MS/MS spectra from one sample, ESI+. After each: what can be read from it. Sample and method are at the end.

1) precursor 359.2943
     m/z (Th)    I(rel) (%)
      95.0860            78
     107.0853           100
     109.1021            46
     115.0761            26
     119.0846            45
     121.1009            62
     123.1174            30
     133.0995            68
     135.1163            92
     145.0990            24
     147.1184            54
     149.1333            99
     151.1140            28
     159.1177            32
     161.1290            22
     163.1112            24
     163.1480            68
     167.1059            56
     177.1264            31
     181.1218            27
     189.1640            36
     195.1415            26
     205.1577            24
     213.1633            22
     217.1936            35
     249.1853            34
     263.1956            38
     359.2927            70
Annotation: Ion formula C24H39O2+; adduct and structure open. Confidence 1.00. Retention time: 433 s.
Fragment ions: 359.2927 C24H39O2+ precursor; 249.1853 C16H25O2+ loss of C8H14; 217.1936 C16H25+ loss of C8H14O2; 213.1633 C16H21+ loss of C8H18O2; 205.1577 C14H21O+ loss of C10H18O; 189.1640 C14H21+ loss of C10H18O2; 181.1218 C11H17O2+ loss of C13H22; 177.1264 C12H17O+ loss of C12H22O; 167.1059 C10H15O2+ loss of C14H24; 163.1480 C12H19+ loss of C12H20O2; 163.1112 C11H15O+ loss of C13H24O; 159.1177 C12H15+; 149.1333 C11H17+; 135.1163 C10H15+; 123.1174 C9H15+; 121.1009 C9H13+; 119.0846 C9H11+; 115.0761 C6H11O2+; 109.1021 C8H13+; 107.0853 C8H11+; 95.0860 C7H11+

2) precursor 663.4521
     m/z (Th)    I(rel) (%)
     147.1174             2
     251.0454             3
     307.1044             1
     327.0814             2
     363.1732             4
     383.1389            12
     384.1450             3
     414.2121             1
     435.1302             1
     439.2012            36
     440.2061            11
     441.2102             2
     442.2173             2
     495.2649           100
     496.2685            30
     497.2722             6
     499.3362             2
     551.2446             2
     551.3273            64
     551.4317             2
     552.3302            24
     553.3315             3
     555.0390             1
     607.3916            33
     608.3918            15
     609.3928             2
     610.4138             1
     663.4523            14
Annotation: [M+H]+ of Tris(2,4-di-tert-butylphenyl)phosphate (C42H63O4P); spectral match. CC(C)(C)c1ccc(OP(=O)(Oc2ccc(C(C)(C)C)cc2C(C)(C)C)Oc2ccc(C(C)(C)C)cc2C(C)(C)C)c(C(C)(C)C)c1. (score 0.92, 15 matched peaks). Retention time: 581 s.
Fragment ions: 663.4523 C42H64O4P+ precursor; 607.3916 C38H56O4P+ loss of C4H8; 551.3273 C34H48O4P+ loss of C8H16; 495.2649 C30H40O4P+ loss of C12H24; 439.2012 C26H32O4P+; 383.1389 C22H24O4P+

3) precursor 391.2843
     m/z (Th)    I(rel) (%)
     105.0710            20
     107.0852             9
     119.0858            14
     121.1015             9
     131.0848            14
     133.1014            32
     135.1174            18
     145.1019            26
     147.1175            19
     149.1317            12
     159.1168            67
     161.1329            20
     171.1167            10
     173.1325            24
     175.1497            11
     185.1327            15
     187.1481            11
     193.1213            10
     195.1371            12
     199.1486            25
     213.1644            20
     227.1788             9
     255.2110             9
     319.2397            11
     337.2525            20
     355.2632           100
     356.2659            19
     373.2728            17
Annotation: C24H39O4+; most likely C24H38O4 as [M+H]+. No structure assigned. Likely class: Steroids and steroid derivatives. Confidence 0.81. Retention time: 345 s.
Fragment ions: 373.2728 C24H37O3+ loss of H2O; 355.2632 C24H35O2+ loss of 2 H2O; 337.2525 C24H33O+ loss of 3 H2O; 319.2397 C24H31+ loss of H8O4; 255.2110 C19H27+ loss of C5H12O4; 227.1788 C17H23+ loss of C7H16O4; 213.1644 C16H21+ loss of C8H18O4; 199.1486 C15H19+ loss of C9H20O4; 195.1371 C12H19O2+ loss of C12H20O2; 193.1213 C12H17O2+ loss of C12H22O2; 187.1481 C14H19+; 185.1327 C14H17+; 173.1325 C13H17+; 171.1167 C13H15+; 161.1329 C12H17+; 159.1168 C12H15+; 149.1317 C11H17+; 147.1175 C11H15+; 145.1019 C11H13+; 135.1174 C10H15+; 133.1014 C10H13+; 131.0848 C10H11+; 121.1015 C9H13+; 119.0858 C9H11+; 107.0852 C8H11+; 105.0710 C8H9+
Structure candidates, most likely first: CC(CCC(=O)O)C1CCC2C3CC(=O)C4CC(O)CCC4(C)C3CCC12C as [M+H]+, p=16%; 3beta,7beta-Dihydroxychol-5-en-24-oic Acid, CC(CCC(=O)O)C1CCC2C3C(O)C=C4CC(O)CCC4(C)C3CCC12C as [M+H]+, p=6%; Muricholic acid, CC(CCC(=O)O)C1CCC2C3C(O)C(O)C4CC(O)CCC4(C)C3CCC12C as [M+H-H2O]+, p=4%; 12alpha-hydroxy-3-oxo-5beta-cholan-24-oate, CC(CCC(=O)O)C1CCC2C3CCC4CC(=O)CCC4(C)C3CC(O)C12C as [M+H]+, p=4%; something else, p=70%

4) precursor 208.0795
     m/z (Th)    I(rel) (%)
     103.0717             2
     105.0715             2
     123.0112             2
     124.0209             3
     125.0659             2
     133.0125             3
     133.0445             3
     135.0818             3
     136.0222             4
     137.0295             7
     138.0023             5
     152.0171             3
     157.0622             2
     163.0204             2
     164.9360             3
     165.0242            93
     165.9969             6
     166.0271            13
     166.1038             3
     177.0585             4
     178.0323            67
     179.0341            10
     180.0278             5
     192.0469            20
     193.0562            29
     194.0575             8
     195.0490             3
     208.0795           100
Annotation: C11H14NOS+; most likely C11H13NOS as [M+H]+. No structure assigned. Confidence 0.93. Retention time: 328 s.
Fragment ions: 208.0795 C11H14NOS+ precursor; 192.0469 C10H10NOS+ loss of CH4; 178.0323 C9H8NOS+ loss of C2H6; 136.0222 C7H6NS+ loss of C4H8O

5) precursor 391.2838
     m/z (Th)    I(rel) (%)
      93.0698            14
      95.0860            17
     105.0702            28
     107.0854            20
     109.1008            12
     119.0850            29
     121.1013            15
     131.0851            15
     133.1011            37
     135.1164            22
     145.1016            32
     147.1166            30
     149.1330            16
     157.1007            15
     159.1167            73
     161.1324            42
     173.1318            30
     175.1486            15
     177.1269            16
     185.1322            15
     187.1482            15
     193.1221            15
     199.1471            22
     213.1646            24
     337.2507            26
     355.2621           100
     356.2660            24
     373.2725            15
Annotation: C24H39O4+; most likely C24H38O4 as [M+H]+. No structure assigned. Confidence 0.81. Retention time: 313 s.
Fragment ions: 373.2725 C24H37O3+ loss of H2O; 355.2621 C24H35O2+ loss of 2 H2O; 337.2507 C24H33O+ loss of 3 H2O; 213.1646 C16H21+ loss of C8H18O4; 199.1471 C15H19+ loss of C9H20O4; 193.1221 C12H17O2+ loss of C12H22O2; 187.1482 C14H19+; 185.1322 C14H17+; 177.1269 C12H17O+; 175.1486 C13H19+; 173.1318 C13H17+; 161.1324 C12H17+; 159.1167 C12H15+; 157.1007 C12H13+; 149.1330 C11H17+; 147.1166 C11H15+; 145.1016 C11H13+; 135.1164 C10H15+; 133.1011 C10H13+; 131.0851 C10H11+; 121.1013 C9H13+; 119.0850 C9H11+; 109.1008 C8H13+; 107.0854 C8H11+; 105.0702 C8H9+; 95.0860 C7H11+; 93.0698 C7H9+
Structure candidates, most likely first: CC(CCC(=O)O)C1CCC2C3CC(=O)C4CC(O)CCC4(C)C3CCC12C as [M+H]+, p=16%; 3beta,7beta-Dihydroxychol-5-en-24-oic Acid, CC(CCC(=O)O)C1CCC2C3C(O)C=C4CC(O)CCC4(C)C3CCC12C as [M+H]+, p=6%; Muricholic acid, CC(CCC(=O)O)C1CCC2C3C(O)C(O)C4CC(O)CCC4(C)C3CCC12C as [M+H-H2O]+, p=4%; 12alpha-hydroxy-3-oxo-5beta-cholan-24-oate, CC(CCC(=O)O)C1CCC2C3CCC4CC(=O)CCC4(C)C3CC(O)C12C as [M+H]+, p=4%; something else, p=70%

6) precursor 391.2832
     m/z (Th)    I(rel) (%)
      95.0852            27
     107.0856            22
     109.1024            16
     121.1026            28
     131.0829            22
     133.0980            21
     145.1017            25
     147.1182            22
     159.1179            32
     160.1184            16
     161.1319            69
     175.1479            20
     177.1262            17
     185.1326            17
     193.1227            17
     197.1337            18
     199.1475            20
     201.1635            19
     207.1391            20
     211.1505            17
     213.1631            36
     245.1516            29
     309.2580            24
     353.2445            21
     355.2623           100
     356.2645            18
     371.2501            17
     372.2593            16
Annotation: Ion formula C24H39O4+; adduct and structure open. Confidence 1.00. Retention time: 294 s.
Fragment ions: 355.2623 C24H35O2+ loss of 2 H2O; 309.2580 C23H33+ loss of CH6O4; 245.1516 C16H21O2+ loss of C8H18O2; 213.1631 C16H21+ loss of C8H18O4; 207.1391 C13H19O2+ loss of C11H20O2; 201.1635 C15H21+ loss of C9H18O4; 199.1475 C15H19+ loss of C9H20O4; 197.1337 C15H17+ loss of C9H22O4; 193.1227 C12H17O2+ loss of C12H22O2; 185.1326 C14H17+; 177.1262 C12H17O+; 175.1479 C13H19+; 161.1319 C12H17+; 159.1179 C12H15+; 147.1182 C11H15+; 145.1017 C11H13+; 109.1024 C8H13+; 107.0856 C8H11+; 95.0852 C7H11+

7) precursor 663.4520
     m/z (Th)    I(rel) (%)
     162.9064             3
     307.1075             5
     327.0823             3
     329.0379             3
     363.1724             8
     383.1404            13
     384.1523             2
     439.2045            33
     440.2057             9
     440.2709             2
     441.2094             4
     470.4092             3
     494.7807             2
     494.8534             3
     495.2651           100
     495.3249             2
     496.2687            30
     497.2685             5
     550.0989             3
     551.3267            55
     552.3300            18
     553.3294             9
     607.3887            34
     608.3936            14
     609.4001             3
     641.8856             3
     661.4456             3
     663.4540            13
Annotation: Putatively Tris(2,4-di-tert-butylphenyl)phosphate (C42H63O4P, [M+H]+): CC(C)(C)c1ccc(OP(=O)(Oc2ccc(C(C)(C)C)cc2C(C)(C)C)Oc2ccc(C(C)(C)C)cc2C(C)(C)C)c(C(C)(C)C)c1. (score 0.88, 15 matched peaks). Retention time: 578 s.
Fragment ions: 663.4540 C42H64O4P+ precursor; 607.3887 C38H56O4P+ loss of C4H8; 551.3267 C34H48O4P+ loss of C8H16; 495.2651 C30H40O4P+ loss of C12H24; 439.2045 C26H32O4P+; 383.1404 C22H24O4P+

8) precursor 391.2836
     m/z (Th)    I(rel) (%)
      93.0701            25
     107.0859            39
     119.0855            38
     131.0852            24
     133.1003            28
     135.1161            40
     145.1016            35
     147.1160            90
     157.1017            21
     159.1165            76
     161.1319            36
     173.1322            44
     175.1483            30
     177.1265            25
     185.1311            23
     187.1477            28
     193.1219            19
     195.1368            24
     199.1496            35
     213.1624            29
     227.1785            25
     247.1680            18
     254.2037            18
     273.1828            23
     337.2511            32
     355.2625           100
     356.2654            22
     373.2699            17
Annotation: C24H39O4+; most likely C24H38O4 as [M+H]+. No structure assigned. Likely class: Steroids and steroid derivatives. Confidence 0.79. Retention time: 303 s.
Fragment ions: 355.2625 C24H35O2+ loss of 2 H2O; 337.2511 C24H33O+ loss of 3 H2O; 273.1828 C18H25O2+ loss of C6H14O2; 247.1680 C16H23O2+ loss of C8H16O2; 227.1785 C17H23+ loss of C7H16O4; 213.1624 C16H21+ loss of C8H18O4; 199.1496 C15H19+ loss of C9H20O4; 195.1368 C12H19O2+ loss of C12H20O2; 193.1219 C12H17O2+ loss of C12H22O2; 187.1477 C14H19+; 185.1311 C14H17+; 177.1265 C12H17O+; 175.1483 C13H19+; 173.1322 C13H17+; 161.1319 C12H17+; 159.1165 C12H15+; 157.1017 C12H13+; 147.1160 C11H15+; 145.1016 C11H13+; 135.1161 C10H15+; 133.1003 C10H13+; 131.0852 C10H11+; 119.0855 C9H11+; 107.0859 C8H11+; 93.0701 C7H9+
Structure candidates, most likely first: CC(CCC(=O)O)C1CCC2C3CC(=O)C4CC(O)CCC4(C)C3CCC12C as [M+H]+, p=16%; 3beta,7beta-Dihydroxychol-5-en-24-oic Acid, CC(CCC(=O)O)C1CCC2C3C(O)C=C4CC(O)CCC4(C)C3CCC12C as [M+H]+, p=6%; Muricholic acid, CC(CCC(=O)O)C1CCC2C3C(O)C(O)C4CC(O)CCC4(C)C3CCC12C as [M+H-H2O]+, p=4%; 12alpha-hydroxy-3-oxo-5beta-cholan-24-oate, CC(CCC(=O)O)C1CCC2C3CCC4CC(=O)CCC4(C)C3CC(O)C12C as [M+H]+, p=4%; something else, p=70%

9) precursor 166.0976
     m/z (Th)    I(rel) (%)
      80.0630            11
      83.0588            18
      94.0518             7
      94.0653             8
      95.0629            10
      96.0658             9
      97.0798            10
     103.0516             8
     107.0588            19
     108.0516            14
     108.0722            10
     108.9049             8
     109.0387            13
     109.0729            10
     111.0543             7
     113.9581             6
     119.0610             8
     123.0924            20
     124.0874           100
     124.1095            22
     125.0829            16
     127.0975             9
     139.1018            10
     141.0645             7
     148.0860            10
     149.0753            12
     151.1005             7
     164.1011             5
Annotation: C8H12N3O+; most likely C8H11N3O as [M+H]+. No structure assigned. Confidence 0.90. Retention time: 547 s.
Fragment ions: 148.0860 C8H10N3+ loss of H2O; 124.0874 C6H10N3+ loss of C2H2O; 123.0924 C7H11N2+ loss of HNCO; 119.0610 C7H7N2+ loss of CH5NO; 111.0543 C5H7N2O+ loss of C3H5N; 109.0387 C5H5N2O+ loss of C3H7N; 94.0653 C6H8N+ loss of C2H4N2O
Structure candidates for C8H11N3O [M+H]+, most likely first: CC(=O)Nc1cc(C)cc(N)n1 (in silico), p=5%; CC(=O)Nc1ccc(C)c(N)n1 (in silico), p=5%; CC(=O)Nc1nc(N)ccc1C (in silico), p=4%; something else, p=86%

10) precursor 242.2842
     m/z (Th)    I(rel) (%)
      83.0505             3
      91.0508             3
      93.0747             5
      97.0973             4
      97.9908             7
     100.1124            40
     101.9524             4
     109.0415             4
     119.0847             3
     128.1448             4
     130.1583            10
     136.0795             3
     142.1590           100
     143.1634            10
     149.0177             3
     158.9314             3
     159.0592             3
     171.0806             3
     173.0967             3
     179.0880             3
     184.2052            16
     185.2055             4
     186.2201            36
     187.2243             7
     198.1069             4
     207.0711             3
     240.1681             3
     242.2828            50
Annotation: C16H36N, seen as [M]+; assigned to Tetrabutylammonium, CCCC[N+](CCCC)(CCCC)CCCC. Confidence 0.93. Retention time: 304 s.
Fragment ions: 242.2828 C16H36N+ precursor; 186.2201 C12H28N+ loss of C4H8; 184.2052 C12H26N+ loss of C4H10; 142.1590 C9H20N+ loss of C7H16; 130.1583 C8H20N+ loss of C8H16; 128.1448 C8H18N+ loss of C8H18; 100.1124 C6H14N+ loss of C10H22
Structure candidates for C16H36N [M]+, most likely first: Tetrabutylammonium, CCCC[N+](CCCC)(CCCC)CCCC, p=93%; something else, p=7%

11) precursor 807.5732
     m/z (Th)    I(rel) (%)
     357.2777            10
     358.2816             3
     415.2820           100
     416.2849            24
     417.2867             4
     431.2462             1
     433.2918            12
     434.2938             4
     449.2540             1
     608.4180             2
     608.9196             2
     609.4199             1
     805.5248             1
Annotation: Ion formula C48H80NaO8+; adduct and structure open. Confidence 1.00. Retention time: 375 s.

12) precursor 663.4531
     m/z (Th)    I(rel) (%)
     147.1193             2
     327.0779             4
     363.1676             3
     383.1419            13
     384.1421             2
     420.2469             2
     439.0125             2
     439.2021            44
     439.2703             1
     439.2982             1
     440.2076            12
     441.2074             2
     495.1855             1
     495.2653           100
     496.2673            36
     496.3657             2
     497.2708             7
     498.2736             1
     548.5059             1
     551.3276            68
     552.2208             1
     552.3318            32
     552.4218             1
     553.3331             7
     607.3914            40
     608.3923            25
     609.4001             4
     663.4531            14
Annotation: Tris(2,4-di-tert-butylphenyl)phosphate, C42H63O4P, [M+H]+, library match (level 2). SMILES c1c(C(C)(C)C)ccc(OP(=O)(Oc2ccc(C(C)(C)C)cc2C(C)(C)C)Oc2ccc(C(C)(C)C)cc2C(C)(C)C)c1C(C)(C)C. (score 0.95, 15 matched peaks). Retention time: 583 s.
Fragment ions: 663.4531 C42H64O4P+ precursor; 607.3914 C38H56O4P+ loss of C4H8; 551.3276 C34H48O4P+ loss of C8H16; 495.2653 C30H40O4P+ loss of C12H24; 439.2021 C26H32O4P+; 383.1419 C22H24O4P+

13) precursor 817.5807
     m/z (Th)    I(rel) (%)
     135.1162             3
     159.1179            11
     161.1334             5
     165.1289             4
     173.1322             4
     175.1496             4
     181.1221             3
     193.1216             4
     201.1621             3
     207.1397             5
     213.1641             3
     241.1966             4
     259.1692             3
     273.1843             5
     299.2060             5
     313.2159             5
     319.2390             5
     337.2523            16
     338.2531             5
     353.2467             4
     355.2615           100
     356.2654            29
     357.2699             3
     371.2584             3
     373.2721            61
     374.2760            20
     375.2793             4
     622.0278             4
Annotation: Ion formula C48H81O10+; adduct and structure open. Confidence 1.00. Retention time: 303 s.
Fragment ions: 373.2721 C24H37O3+; 355.2615 C24H35O2+; 337.2523 C24H33O+; 313.2159 C21H29O2+; 273.1843 C18H25O2+; 207.1397 C13H19O2+; 175.1496 C13H19+; 173.1322 C13H17+; 161.1334 C12H17+; 159.1179 C12H15+
Structure candidates for C24H40O5 [2M+H]+, most likely first: cholic acid, CC(CCC(=O)O)C1CCC2C3C(O)CC4CC(O)CCC4(C)C3CC(O)C12C, p=30%; something else, p=70%

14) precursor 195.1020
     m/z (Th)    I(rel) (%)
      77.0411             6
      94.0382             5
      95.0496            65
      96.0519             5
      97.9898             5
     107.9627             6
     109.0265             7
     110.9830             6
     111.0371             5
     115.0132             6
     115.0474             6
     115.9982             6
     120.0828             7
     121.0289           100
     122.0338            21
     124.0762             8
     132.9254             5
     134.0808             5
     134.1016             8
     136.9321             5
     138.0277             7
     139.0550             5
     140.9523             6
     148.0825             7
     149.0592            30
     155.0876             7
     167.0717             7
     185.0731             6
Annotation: C11H15O3+; most likely C11H14O3 as [M+H]+. No structure assigned. Confidence 0.90. Retention time: 366 s.
Fragment ions: 167.0717 C9H11O3+ loss of C2H4; 149.0592 C9H9O2+ loss of C2H6O; 121.0289 C7H5O2+ loss of C4H10O; 95.0496 C6H7O+ loss of C5H8O2
Structure candidates for C11H14O3 [M+H]+, most likely first: Butyl paraben, CCCCOC(=O)c1ccc(O)cc1, p=25%; Isobutyl 4-hydroxybenzoate, CC(C)COC(=O)c1ccc(O)cc1, p=3%; something else, p=72%

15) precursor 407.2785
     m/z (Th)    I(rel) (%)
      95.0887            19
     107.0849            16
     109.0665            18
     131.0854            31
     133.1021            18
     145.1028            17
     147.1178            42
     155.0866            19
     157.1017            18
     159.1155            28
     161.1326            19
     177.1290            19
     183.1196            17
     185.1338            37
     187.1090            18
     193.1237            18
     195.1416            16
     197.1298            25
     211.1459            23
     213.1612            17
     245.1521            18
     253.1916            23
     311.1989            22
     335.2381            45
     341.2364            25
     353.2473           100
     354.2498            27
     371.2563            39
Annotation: Ion formula C24H39O5+; adduct and structure open. Confidence 0.99. Retention time: 290 s.
Fragment ions: 371.2563 C24H35O3+ loss of 2 H2O; 353.2473 C24H33O2+ loss of 3 H2O; 335.2381 C24H31O+ loss of H8O4; 311.1989 C21H27O2+ loss of C3H12O3; 245.1521 C16H21O2+ loss of C8H18O3; 193.1237 C12H17O2+; 185.1338 C14H17+; 161.1326 C12H17+; 157.1017 C12H13+; 155.0866 C12H11+; 147.1178 C11H15+; 133.1021 C10H13+; 131.0854 C10H11+; 107.0849 C8H11+

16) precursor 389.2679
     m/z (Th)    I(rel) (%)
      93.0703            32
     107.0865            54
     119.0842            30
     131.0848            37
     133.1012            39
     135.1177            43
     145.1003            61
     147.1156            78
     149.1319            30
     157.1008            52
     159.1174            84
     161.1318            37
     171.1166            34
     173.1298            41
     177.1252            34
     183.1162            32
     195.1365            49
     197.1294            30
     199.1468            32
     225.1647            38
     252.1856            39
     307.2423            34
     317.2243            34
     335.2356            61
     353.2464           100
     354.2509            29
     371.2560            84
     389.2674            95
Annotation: Ion formula C24H37O4+; adduct and structure open. Confidence 1.00. Retention time: 325 s.
Fragment ions: 389.2674 C24H37O4+ precursor; 371.2560 C24H35O3+ loss of H2O; 353.2464 C24H33O2+ loss of 2 H2O; 335.2356 C24H31O+ loss of 3 H2O; 317.2243 C24H29+ loss of H8O4; 307.2423 C23H31+ loss of CH6O4; 225.1647 C17H21+ loss of C7H16O4; 199.1468 C15H19+ loss of C9H18O4; 195.1365 C12H19O2+ loss of C12H18O2; 183.1162 C14H15+; 171.1166 C13H15+; 161.1318 C12H17+; 159.1174 C12H15+; 157.1008 C12H13+; 149.1319 C11H17+; 147.1156 C11H15+; 145.1003 C11H13+; 135.1177 C10H15+; 133.1012 C10H13+; 131.0848 C10H11+; 119.0842 C9H11+; 107.0865 C8H11+; 93.0703 C7H9+

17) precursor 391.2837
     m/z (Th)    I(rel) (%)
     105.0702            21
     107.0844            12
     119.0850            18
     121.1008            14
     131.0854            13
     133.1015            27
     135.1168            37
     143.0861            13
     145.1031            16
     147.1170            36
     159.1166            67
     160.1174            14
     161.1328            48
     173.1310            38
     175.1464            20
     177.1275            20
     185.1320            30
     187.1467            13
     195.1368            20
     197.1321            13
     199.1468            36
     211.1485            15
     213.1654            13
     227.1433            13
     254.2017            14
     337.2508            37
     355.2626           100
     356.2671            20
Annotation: C24H39O4+; most likely C24H38O4 as [M+H]+. No structure assigned. Likely class: Steroids and steroid derivatives. Confidence 0.79. Retention time: 305 s.
Fragment ions: 355.2626 C24H35O2+ loss of 2 H2O; 337.2508 C24H33O+ loss of 3 H2O; 213.1654 C16H21+ loss of C8H18O4; 211.1485 C16H19+ loss of C8H20O4; 199.1468 C15H19+ loss of C9H20O4; 197.1321 C15H17+ loss of C9H22O4; 195.1368 C12H19O2+ loss of C12H20O2; 187.1467 C14H19+; 185.1320 C14H17+; 177.1275 C12H17O+; 161.1328 C12H17+; 159.1166 C12H15+; 147.1170 C11H15+; 143.0861 C11H11+; 135.1168 C10H15+; 133.1015 C10H13+; 131.0854 C10H11+; 121.1008 C9H13+; 119.0850 C9H11+; 107.0844 C8H11+; 105.0702 C8H9+
Structure candidates, most likely first: CC(CCC(=O)O)C1CCC2C3CC(=O)C4CC(O)CCC4(C)C3CCC12C as [M+H]+, p=16%; 3beta,7beta-Dihydroxychol-5-en-24-oic Acid, CC(CCC(=O)O)C1CCC2C3C(O)C=C4CC(O)CCC4(C)C3CCC12C as [M+H]+, p=6%; Muricholic acid, CC(CCC(=O)O)C1CCC2C3C(O)C(O)C4CC(O)CCC4(C)C3CCC12C as [M+H-H2O]+, p=4%; 12alpha-hydroxy-3-oxo-5beta-cholan-24-oate, CC(CCC(=O)O)C1CCC2C3CCC4CC(=O)CCC4(C)C3CC(O)C12C as [M+H]+, p=4%; something else, p=70%

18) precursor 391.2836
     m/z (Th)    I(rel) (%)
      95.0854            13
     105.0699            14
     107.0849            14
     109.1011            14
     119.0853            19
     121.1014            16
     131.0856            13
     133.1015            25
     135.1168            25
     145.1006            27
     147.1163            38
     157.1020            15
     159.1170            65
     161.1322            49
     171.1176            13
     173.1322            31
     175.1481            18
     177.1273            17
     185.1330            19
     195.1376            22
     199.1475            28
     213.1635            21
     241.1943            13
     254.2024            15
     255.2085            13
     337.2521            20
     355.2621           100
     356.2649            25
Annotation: C24H39O4+; most likely C24H38O4 as [M+H]+. No structure assigned. Confidence 0.81. Retention time: 301 s.
Fragment ions: 355.2621 C24H35O2+ loss of 2 H2O; 337.2521 C24H33O+ loss of 3 H2O; 241.1943 C18H25+ loss of C6H14O4; 213.1635 C16H21+ loss of C8H18O4; 199.1475 C15H19+ loss of C9H20O4; 195.1376 C12H19O2+ loss of C12H20O2; 185.1330 C14H17+; 177.1273 C12H17O+; 175.1481 C13H19+; 173.1322 C13H17+; 171.1176 C13H15+; 161.1322 C12H17+; 159.1170 C12H15+; 157.1020 C12H13+; 147.1163 C11H15+; 145.1006 C11H13+; 135.1168 C10H15+; 133.1015 C10H13+; 131.0856 C10H11+; 121.1014 C9H13+; 119.0853 C9H11+; 109.1011 C8H13+; 107.0849 C8H11+; 105.0699 C8H9+; 95.0854 C7H11+
Structure candidates, most likely first: CC(CCC(=O)O)C1CCC2C3CC(=O)C4CC(O)CCC4(C)C3CCC12C as [M+H]+, p=16%; 3beta,7beta-Dihydroxychol-5-en-24-oic Acid, CC(CCC(=O)O)C1CCC2C3C(O)C=C4CC(O)CCC4(C)C3CCC12C as [M+H]+, p=6%; Muricholic acid, CC(CCC(=O)O)C1CCC2C3C(O)C(O)C4CC(O)CCC4(C)C3CCC12C as [M+H-H2O]+, p=4%; 12alpha-hydroxy-3-oxo-5beta-cholan-24-oate, CC(CCC(=O)O)C1CCC2C3CCC4CC(=O)CCC4(C)C3CC(O)C12C as [M+H]+, p=4%; something else, p=70%

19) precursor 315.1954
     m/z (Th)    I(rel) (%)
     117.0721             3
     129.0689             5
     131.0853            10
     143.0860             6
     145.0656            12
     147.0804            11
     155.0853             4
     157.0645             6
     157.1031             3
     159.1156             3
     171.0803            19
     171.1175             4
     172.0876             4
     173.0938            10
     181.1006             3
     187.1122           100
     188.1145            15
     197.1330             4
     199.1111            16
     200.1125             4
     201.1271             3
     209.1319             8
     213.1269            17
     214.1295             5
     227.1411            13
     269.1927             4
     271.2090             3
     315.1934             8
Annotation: [M+H]+ of 1,4a-dimethyl-9-oxo-7-propan-2-yl-3,4,10,10a-tetrahydro-2H-phenanthrene-1-carboxylic acid (C20H26O3); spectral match. O=C(O)C1(C)CCCC2(C)c3ccc(C(C)C)cc3C(=O)CC12. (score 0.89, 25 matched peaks). Retention time: 395 s.
Fragment ions: 315.1934 C20H27O3+ precursor; 213.1269 C15H17O+ loss of C5H10O2; 209.1319 C16H17+ loss of C4H10O3; 201.1271 C14H17O+ loss of C6H10O2; 199.1111 C14H15O+ loss of C6H12O2; 197.1330 C15H17+ loss of C5H10O3; 187.1122 C13H15O+ loss of C7H12O2; 181.1006 C14H13+ loss of C6H14O3; 171.1175 C13H15+ loss of C7H12O3; 171.0803 C12H11O+ loss of C8H16O2; 159.1156 C12H15+ loss of C8H12O3; 157.0645 C11H9O+ loss of C9H18O2; 147.0804 C10H11O+ loss of C10H16O2; 145.0656 C10H9O+ loss of C10H18O2; 143.0860 C11H11+ loss of C9H16O3; 131.0853 C10H11+ loss of C10H16O3; 129.0689 C10H9+ loss of C10H18O3

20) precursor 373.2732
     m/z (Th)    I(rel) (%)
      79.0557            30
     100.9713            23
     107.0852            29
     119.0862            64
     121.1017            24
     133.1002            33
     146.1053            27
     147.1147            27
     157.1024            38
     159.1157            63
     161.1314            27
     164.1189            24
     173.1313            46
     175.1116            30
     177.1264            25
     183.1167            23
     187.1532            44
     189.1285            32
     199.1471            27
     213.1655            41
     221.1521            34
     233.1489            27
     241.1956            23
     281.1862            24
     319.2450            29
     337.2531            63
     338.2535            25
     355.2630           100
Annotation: Ion formula C24H37O3+; adduct and structure open. Likely class: Steroids and steroid derivatives. Confidence 1.00. Retention time: 347 s.
Fragment ions: 355.2630 C24H35O2+ loss of H2O; 337.2531 C24H33O+ loss of 2 H2O; 241.1956 C18H25+ loss of C6H12O3; 221.1521 C14H21O2+ loss of C10H16O; 213.1655 C16H21+ loss of C8H16O3; 199.1471 C15H19+ loss of C9H18O3; 189.1285 C13H17O+ loss of C11H20O2; 183.1167 C14H15+ loss of C10H22O3; 177.1264 C12H17O+ loss of C12H20O2; 175.1116 C12H15O+ loss of C12H22O2; 173.1313 C13H17+; 161.1314 C12H17+; 159.1157 C12H15+; 157.1024 C12H13+; 133.1002 C10H13+; 121.1017 C9H13+; 119.0862 C9H11+; 107.0852 C8H11+

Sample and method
Listed for the study as a whole: Homo sapiens, Rattus norvegicus
Mass spectrometer: maXis
Preparation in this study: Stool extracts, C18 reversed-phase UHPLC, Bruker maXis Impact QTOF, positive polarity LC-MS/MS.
Run details: method: C18 RP-UHPLC, positive mode, Bruker maXis Impact; material: stool
Title: Global Stool Dataset - C18-LC-MS/MS Positive polarity
MassIVE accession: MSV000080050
